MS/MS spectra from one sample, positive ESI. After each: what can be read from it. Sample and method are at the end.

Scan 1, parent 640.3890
[97.1015, 47] <C7H13+>
[125.0963, 46] <C8H13O+>
[197.1169, 47] <C11H17O3+>
[201.1120, 184] <C10H17O4+>
[215.1278, 999] <C11H19O4+>
[229.1433, 216] <C12H21O4+>
[259.1539, 92] <C13H23O5+>
[303.1815, 47] <C15H27O6+>
Likely formula C30H54O13 ([M+NH4]+, ion C30H58NO13+). Likely class: Carboxylic acids and derivatives. Retention 533 s.

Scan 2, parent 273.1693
[79.0548, 64] <C6H7+>
[81.0705, 92] <C6H9+>
[83.0497, 44] <C5H7O+>
[85.0654, 67] <C5H9O+>
[93.0703, 58] <C7H9+>
[95.0860, 135] <C7H11+>
[97.0652, 137] <C6H9O+>
[107.0858, 44] <C8H11+>
[113.0600, 98] <C6H9O2+>
[119.0856, 69] <C9H11+>
[121.1013, 187] <C9H13+>
[125.0598, 97] <C7H9O2+>
[131.0856, 101] <C10H11+>
[135.1168, 127] <C10H15+>
[139.1117, 430] <C9H15O+>
[145.1012, 214] <C11H13+>
[147.1168, 47] <C11H15+>
[149.0960, 86] <C10H13O+>
[163.1117, 500] <C11H15O+>
[167.1066, 351] <C10H15O2+>
[173.0961, 66] <C12H13O+>
[181.1222, 139] <C11H17O2+ (C3H8O3 lost)>
[191.1066, 391] <C12H15O2+ (C2H10O3 lost)>
[195.1378, 95] <C12H19O2+ (C2H6O3 lost)>
[209.1171, 617] <C12H17O3+ (C2H8O2 lost)>
[227.1275, 999] <C12H19O4+ (C2H6O lost)>
[241.1432, 121] <C13H21O4+ (CH4O lost)>
Likely formula C14H24O5 ([M+H]+, ion C14H25O5+). Retention 522 s.

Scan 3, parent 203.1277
[83.0861, 999] <C6H11+>
[93.0703, 62] <C7H9+>
[111.0807, 772] <C7H11O+ (C3H8O3 lost)>
[121.0649, 48] <C8H9O+ (C2H10O3 lost)>
[125.0962, 49] <C8H13O+ (C2H6O3 lost)>
[129.0911, 63] <C7H13O2+ (C3H6O2 lost)>
[139.0753, 412] <C8H11O2+ (C2H8O2 lost)>
[143.1066, 157] <C8H15O2+ (C2H4O2 lost)>
[157.0859, 367] <C8H13O3+ (C2H6O lost)>
[171.1014, 86] <C9H15O3+ (CH4O lost)>
[189.1120, 597] <C9H17O4+ (CH2 lost)>
Likely formula C10H18O4 ([M+H]+, ion C10H19O4+). Likely class: Fatty Acyls. Retention 490 s.
Ranked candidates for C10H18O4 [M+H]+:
  8-ethoxy-8-oxooctanoic acid, CCOC(=O)CCCCCCC(=O)O (18%)
  Dimethyl suberate, COC(=O)CCCCCCC(=O)OC (13%)
  Sebacic acid, O=C(O)CCCCCCCCC(=O)O (9%)
  COC(=O)CCCCCCCC(=O)O (8%)
  something else (52%)

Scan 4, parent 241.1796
[79.0549, 62] <C6H7+>
[81.0705, 199] <C6H9+>
[85.0653, 64] <C5H9O+>
[91.0547, 57] <C7H7+>
[93.0704, 128] <C7H9+>
[95.0860, 196] <C7H11+>
[99.0809, 78] <C6H11O+>
[105.0702, 127] <C8H9+>
[107.0859, 210] <C8H11+>
[109.0651, 60] <C7H9O+>
[109.1015, 101] <C8H13+>
[119.0857, 94] <C9H11+>
[121.1014, 303] <C9H13+>
[123.0806, 80] <C8H11O+>
[123.1170, 69] <C9H15+>
[131.0856, 104] <C10H11+>
[133.1012, 74]
[135.0805, 56]
[135.1169, 118] <C10H15+>
[141.0910, 117] <C8H13O2+>
[145.1012, 151] <C11H13+ (C3H12O3 lost)>
[147.1168, 451] <C11H15+ (C3H10O3 lost)>
[149.0961, 92]
[149.1325, 100] <C11H17+ (C3H8O3 lost)>
[153.1274, 151] <C10H17O+ (C4H8O2 lost)>
[161.1325, 92] <C12H17+ (C2H8O3 lost)>
[163.1118, 87] <C11H15O+ (C3H10O2 lost)>
[163.1481, 328] <C12H19+ (C2H6O3 lost)>
[165.1273, 106] <C11H17O+ (C3H8O2 lost)>
[177.1638, 284] <C13H21+ (CH2O2 + H2O lost)>
[181.1222, 152] <C11H17O2+ (C3H8O lost)>
[187.1482, 213] <C14H19+ (3 H2O lost)>
[195.1742, 73] <C13H23O+ (CH2O2 lost)>
[205.1587, 503] <C14H21O+ (2 H2O lost)>
[223.0962, 75]
[223.1692, 999] <C14H23O2+ (H2O lost)>
Likely formula C14H24O3 ([M+H]+, ion C14H25O3+). Retention 527 s.

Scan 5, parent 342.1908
[101.0237, 83] <C4H5O3+>
[107.0859, 69] <C8H11+>
[123.0806, 117] <C8H11O+>
[125.0962, 42] <C8H13O+>
[149.0961, 90] <C10H13O+>
[153.0909, 44] <C9H13O2+>
[159.0804, 57] <C11H11O+>
[167.0338, 101] <C8H7O4+>
[171.1015, 389] <C9H15O3+>
[177.0910, 200] <C11H13O2+>
[179.1065, 40] <C11H15O2+>
[195.1016, 63] <C11H15O3+>
[205.0859, 165]
[223.0964, 999] <C12H15O4+>
[241.1068, 167] <C12H17O5+>
Likely formula C17H24O6 ([M+NH4]+, ion C17H28NO6+). Retention 527 s.

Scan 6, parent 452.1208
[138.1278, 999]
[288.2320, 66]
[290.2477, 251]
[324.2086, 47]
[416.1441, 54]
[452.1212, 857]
No annotation. Retention 516 s.

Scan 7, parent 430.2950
[79.0549, 67] <C6H7+>
[80.0500, 45] <C5H6N+>
[81.0341, 129] <C5H5O+>
[81.0578, 67]
[81.0704, 98] <C6H9+>
[91.0547, 78] <C7H7+>
[93.0703, 150] <C7H9+>
[94.0656, 71] <C6H8N+>
[95.0496, 176] <C6H7O+>
[95.0859, 89] <C7H11+>
[96.0812, 999] <C6H10N+>
[97.0652, 49] <C6H9O+>
[105.0702, 75] <C8H9+>
[107.0859, 121] <C8H11+>
[108.0811, 53] <C7H10N+>
[109.0651, 191] <C7H9O+>
[109.1015, 102] <C8H13+>
[112.0760, 934] <C6H10NO+>
[119.0857, 102] <C9H11+>
[121.0650, 116] <C8H9O+>
[121.1013, 105] <C9H13+>
[123.0806, 44] <C8H11O+>
[124.0758, 107] <C7H10NO+>
[126.0915, 88] <C7H12NO+>
[131.0856, 47] <C10H11+>
[133.1012, 75] <C10H13+>
[135.0805, 69] <C9H11O+>
[135.1168, 46] <C10H15+>
[145.1010, 70] <C11H13+>
[147.1166, 63] <C11H15+>
[159.1167, 57] <C12H15+>
[161.1324, 42] <C12H17+>
[336.2532, 51]
[394.2742, 49] <C26H36NO2+ (2 H2O lost)>
[412.2853, 50] <C26H38NO3+ (H2O lost)>
[430.2949, 924] <precursor>
Ion formula C26H40NO4+; adduct and structure open. Retention 495 s.

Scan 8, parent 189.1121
[83.0861, 999] <C6H11+>
[93.0704, 71] <C7H9+ (C2H8O4 lost)>
[95.0860, 59] <C7H11+ (C2H6O4 lost)>
[111.0808, 634] <C7H11O+ (C2H6O3 lost)>
[129.0911, 60] <C7H13O2+ (C2H4O2 lost)>
[136.0645, 70]
[139.0754, 258] <C8H11O2+ (CH6O2 lost)>
[143.1068, 89] <C8H15O2+ (CH2O2 lost)>
[145.0699, 60]
[157.0860, 247] <C8H13O3+ (CH4O lost)>
[189.1122, 253] <precursor>
Ion formula C9H17O4+; adduct and structure open. Possibly an in-source product of scan 3. Retention 492 s.

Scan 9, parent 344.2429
[79.0548, 93] <C6H7+>
[81.0705, 208] <C6H9+>
[93.0704, 131] <C7H9+>
[95.0859, 263] <C7H11+>
[105.0702, 90] <C8H9+>
[107.0859, 205] <C8H11+>
[109.1015, 220] <C8H13+>
[119.0858, 103] <C9H11+>
[121.1013, 232] <C9H13+>
[123.0804, 91] <C8H11O+>
[123.1171, 166] <C9H15+>
[133.1013, 115] <C10H13+>
[135.1168, 160] <C10H15+>
[137.0960, 144] <C9H13O+>
[145.1011, 91] <C11H13+>
[147.1169, 160] <C11H15+>
[149.0963, 96] <C10H13O+>
[151.0754, 91] <C9H11O2+>
[151.1117, 126] <C10H15O+>
[161.1323, 83] <C12H17+>
[165.1278, 100] <C11H17O+>
[171.1167, 88] <C13H15+>
[193.1225, 92]
[227.1792, 230] <C17H23+>
[229.1972, 77]
[240.2319, 85] <C15H30NO+>
[241.2354, 270]
[245.1898, 297] <C17H25O+ (CH9NO4 lost)>
[259.1689, 88]
[263.2004, 999] <C17H27O2+ (CH7NO3 lost)>
[273.1847, 291] <C18H25O2+ (H9NO3 lost)>
[290.2204, 81]
[291.1950, 750]
[309.1695, 80]
[309.2051, 540]
[327.2170, 154] <C18H31O5+ (NH3 lost)>
Likely formula C18H30O5 ([M+NH4]+, ion C18H34NO5+). Retention 522 s.

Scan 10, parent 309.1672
[81.0705, 85] <C6H9+>
[93.0703, 64] <C7H9+>
[95.0496, 55] <C6H7O+>
[95.0861, 106] <C7H11+>
[105.0703, 58] <C8H9+>
[107.0860, 84] <C8H11+>
[109.0651, 48] <C7H9O+>
[109.1016, 90] <C8H13+>
[119.0858, 92] <C9H11+>
[121.1015, 85] <C9H13+>
[123.0805, 71] <C8H11O+>
[123.1171, 49] <C9H15+>
[133.1012, 90] <C10H13+>
[135.0804, 44] <C9H11O+>
[135.1169, 49] <C10H15+>
[137.0960, 56] <C9H13O+>
[145.1011, 55] <C11H13+>
[147.1168, 60] <C11H15+>
[157.1014, 47] <C12H13+>
[159.1168, 49] <C12H15+>
[161.0962, 70] <C11H13O+>
[161.1325, 49] <C12H17+>
[165.0910, 47] <C10H13O2+>
[171.1169, 60] <C13H15+>
[175.1114, 47] <C12H15O+>
[179.1067, 62] <C11H15O2+>
[189.1271, 46] <C13H17O+>
[207.1016, 254] <C12H15O3+>
[231.1377, 55] <C15H19O2+ (H7NaO3 lost)>
[245.1900, 63]
[249.1473, 79] <C13H22NaO3+ (C2H4O2 lost)>
[263.2011, 66]
[273.1855, 77]
[291.1601, 52]
[291.1960, 201]
[309.1682, 999] <precursor>
Ion formula C15H26NaO5+; adduct and structure open. This ion alone may not settle the call. Retention 528 s.

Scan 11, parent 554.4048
[81.0705, 25] <C6H9+>
[93.0704, 25] <C7H9+>
[95.0860, 91] <C7H11+>
[102.0554, 30] <C4H8NO2+>
[107.0859, 30] <C8H11+>
[109.1015, 22] <C8H13+>
[110.0968, 41] <C7H12N+>
[112.0759, 17] <C6H10NO+>
[119.0857, 29] <C9H11+>
[121.1014, 28] <C9H13+>
[123.0806, 19] <C8H11O+>
[133.1014, 26] <C10H13+>
[135.1170, 20] <C10H15+>
[138.0914, 36] <C8H12NO+>
[147.1168, 31] <C11H15+>
[156.1020, 136] <C8H14NO2+>
[159.1167, 18] <C12H15+>
[161.1326, 17] <C12H17+>
[175.1483, 19] <C13H19+>
[196.1337, 18] <C11H18NO2+>
[210.1491, 21] <C12H20NO2+>
[220.1699, 17] <C14H22NO+>
[238.1801, 94] <C14H24NO2+>
[240.1589, 19]
[266.2112, 22] <C16H28NO2+>
[284.2220, 26] <C16H30NO3+>
[294.2064, 61] <C17H28NO3+>
[312.2169, 135] <C17H30NO4+>
[426.3373, 19] <C28H44NO2+>
[444.3473, 84] <C28H46NO3+>
[462.3578, 81] <C28H48NO4+ (C3H8O3 lost)>
[480.3684, 55] <C28H50NO5+ (C3H6O2 lost)>
[500.3734, 68] <C31H50NO4+ (3 H2O lost)>
[518.3840, 162] <C31H52NO5+ (2 H2O lost)>
[536.3947, 226] <C31H54NO6+ (H2O lost)>
[554.4053, 999] <precursor>
Likely formula C31H55NO7 ([M+H]+, ion C31H56NO7+). Retention 508 s.

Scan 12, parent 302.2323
[79.0548, 108] <C6H7+>
[81.0705, 355] <C6H9+>
[83.0861, 91] <C6H11+>
[93.0704, 204] <C7H9+>
[95.0860, 342] <C7H11+>
[97.0651, 80] <C6H9O+>
[97.1015, 90] <C7H13+>
[107.0860, 254] <C8H11+>
[109.0651, 84] <C7H9O+>
[109.1015, 278] <C8H13+>
[119.0859, 91] <C9H11+>
[121.1014, 663] <C9H13+>
[123.1171, 240] <C9H15+>
[125.0963, 272] <C8H13O+>
[133.1012, 134] <C10H13+>
[135.1169, 125] <C10H15+>
[139.1118, 333] <C9H15O+>
[147.1169, 150] <C11H15+>
[149.0964, 80] <C10H13O+>
[149.1327, 67] <C11H17+>
[161.1325, 76] <C12H17+>
[185.1173, 140] <C10H17O3+>
[189.1636, 151] <C14H21+>
[195.0652, 116]
[203.1278, 553] <C10H19O4+ (C6H13N lost)>
[203.1794, 818] <C15H23+ (CH9NO4 lost)>
[207.1383, 81] <C13H19O2+ (C3H13NO2 lost)>
[207.1743, 222] <C14H23O+ (C2H9NO3 lost)>
[213.1632, 68]
[221.1899, 148] <C15H25O+ (CH7NO3 lost)>
[225.1488, 68] <C13H21O3+ (C3H11NO lost)>
[231.1744, 101] <C16H23O+ (H9NO3 lost)>
[235.1328, 86]
[249.1848, 999] <C16H25O2+ (2 H2O + NH3 lost)>
[267.1600, 79]
[267.1958, 259] <C16H27O3+ (H2O + NH3 lost)>
Likely formula C16H28O4 ([M+NH4]+, ion C16H32NO4+). Retention 502 s.

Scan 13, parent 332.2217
[81.0705, 61] <C6H9+>
[85.0654, 750] <C5H9O+>
[91.0547, 86] <C7H7+>
[95.0861, 55] <C7H11+>
[109.1016, 53] <C8H13+>
[145.1013, 97] <C11H13+>
[159.1169, 67] <C12H15+>
[162.1276, 65] <C11H16N+>
[169.1016, 53] <C13H13+>
[187.1118, 141] <C13H15O+>
[205.1224, 119] <C13H17O2+>
[215.1070, 69] <C14H15O2+>
[219.1380, 157] <C14H19O2+>
[223.1317, 47]
[230.1539, 94] <C15H20NO+>
[233.1171, 69] <C14H17O3+ (C6H13N lost)>
[237.1485, 95] <C14H21O3+ (C6H9N lost)>
[240.2686, 49]
[241.1429, 47]
[247.1330, 153] <C15H19O3+ (C5H11N lost)>
[248.1646, 999] <C15H22NO2+ (C5H8O lost)>
[251.1265, 42]
[251.2007, 143] <C16H27O2+ (C4H3NO lost)>
[265.1432, 295]
[279.1948, 59]
[283.1537, 41]
[301.1649, 61]
[314.2122, 54] <C20H28NO2+ (H2O lost)>
[332.2225, 819] <precursor>
Ion formula C20H30NO3+; adduct and structure open. Retention 507 s.

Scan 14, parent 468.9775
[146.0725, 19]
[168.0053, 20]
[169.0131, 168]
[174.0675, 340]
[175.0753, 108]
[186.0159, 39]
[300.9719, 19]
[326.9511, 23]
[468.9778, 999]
No confident match or formula. Retention 488 s.

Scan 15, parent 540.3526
[98.0969, 197] <C6H12N+>
[113.0601, 86] <C6H9O2+>
[116.0709, 234] <C5H10NO2+>
[116.1073, 135] <C6H14NO+>
[123.0807, 43] <C8H11O+>
[158.1176, 999] <C8H16NO2+>
Ion formula C29H50NO8+; adduct and structure open. Likely class: Organooxygen compounds. Retention 489 s.

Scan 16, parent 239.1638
[79.0549, 140] <C6H7+>
[81.0705, 311] <C6H9+>
[83.0862, 105] <C6H11+>
[87.0446, 113]
[91.0548, 122] <C7H7+>
[93.0704, 180] <C7H9+>
[95.0860, 365] <C7H11+>
[97.0652, 191] <C6H9O+>
[105.0702, 187] <C8H9+>
[107.0859, 214] <C8H11+>
[109.0653, 166] <C7H9O+>
[109.1015, 387] <C8H13+>
[115.0393, 415]
[119.0858, 273] <C9H11+>
[121.1014, 212] <C9H13+>
[123.0807, 304] <C8H11O+>
[123.1171, 150] <C9H15+>
[133.1013, 249] <C10H13+>
[135.1169, 153] <C10H15+>
[137.0962, 213] <C9H13O+>
[145.1014, 110] <C11H13+ (C3H10O3 lost)>
[147.1169, 319] <C11H15+ (C3H8O3 lost)>
[151.0754, 321] <C9H11O2+ (C5H12O lost)>
[151.1119, 113] <C10H15O+ (C4H8O2 lost)>
[161.0961, 123]
[161.1324, 325] <C12H17+ (C2H6O3 lost)>
[165.0912, 153] <C10H13O2+ (C4H10O lost)>
[175.1481, 199] <C13H19+ (CH2O2 + H2O lost)>
[179.1069, 151] <C11H15O2+ (C3H8O lost)>
[179.1431, 247] <C12H19O+ (C2H4O2 lost)>
[189.1273, 135] <C13H17O+ (CH6O2 lost)>
[193.1594, 137]
[207.1380, 977] <C13H19O2+ (CH4O lost)>
[211.1692, 223]
[221.1537, 312] <C14H21O2+ (H2O lost)>
[239.1640, 999] <precursor>
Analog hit: Methyl jasmonate | CCC=CCC1C(=O)CCC1CC(=O)OC | [M+H]+ | delta +14.0157 | +CH2. Formula C14H22O3, [M+H]+. Treat the relationship as a lead only. Retention 535 s.

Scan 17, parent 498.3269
[89.0603, 59] <C4H9O2+>
[121.1014, 64] <C9H13+>
[139.1117, 58] <C9H15O+>
[225.1849, 187] <C14H25O2+>
[229.1434, 45] <C12H21O4+>
[243.1591, 999] <C13H23O4+>
[243.1949, 154]
Likely formula C23H44O10 ([M+NH4]+, ion C23H48NO10+). Retention 513 s.
Ranked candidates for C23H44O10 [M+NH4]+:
  COC(=O)CCCCCCCCC(=O)OCCOCCOCCOCCOCCOCCO (in silico) (11%)
  something else (89%)

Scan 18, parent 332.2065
[85.0654, 122] <C5H9O+>
[91.0547, 50] <C7H7+>
[95.0496, 79] <C6H7O+>
[107.0495, 45] <C7H7O+>
[111.0444, 50] <C6H7O2+>
[135.0441, 89] <C8H7O2+>
[145.1012, 42] <C11H13+>
[149.0962, 67] <C10H13O+>
[167.0703, 123] <C9H11O3+>
[187.1118, 40] <C13H15O+>
[191.1066, 232]
[205.1223, 119] <C13H17O2+>
[209.1170, 62]
[215.1070, 52] <C14H15O2+>
[223.1328, 315] <C13H19O3+>
[233.1172, 310] <C14H17O3+ (C2H13NO3 lost)>
[248.1645, 97] <C15H22NO2+ (CH8O4 lost)>
[251.1277, 312] <C14H19O4+ (C2H11NO2 lost)>
[265.1433, 999] <C15H21O4+ (CH9NO2 lost)>
[276.2318, 52]
[283.1539, 45] <C15H23O5+ (CH7NO lost)>
[297.1707, 73] <C16H25O5+ (H2O + NH3 lost)>
Likely formula C16H26O6 ([M+NH4]+, ion C16H30NO6+). Retention 502 s.

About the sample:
Source given for the study: environmental samples
Instrument: Q Exactive
This injection: dose: 10 ng; material: seawater extracted on PPL resin; storage ph: 2; treatment: xenobiotic mix spike; time: 20 h; setting: coastal seawater pier
Dataset: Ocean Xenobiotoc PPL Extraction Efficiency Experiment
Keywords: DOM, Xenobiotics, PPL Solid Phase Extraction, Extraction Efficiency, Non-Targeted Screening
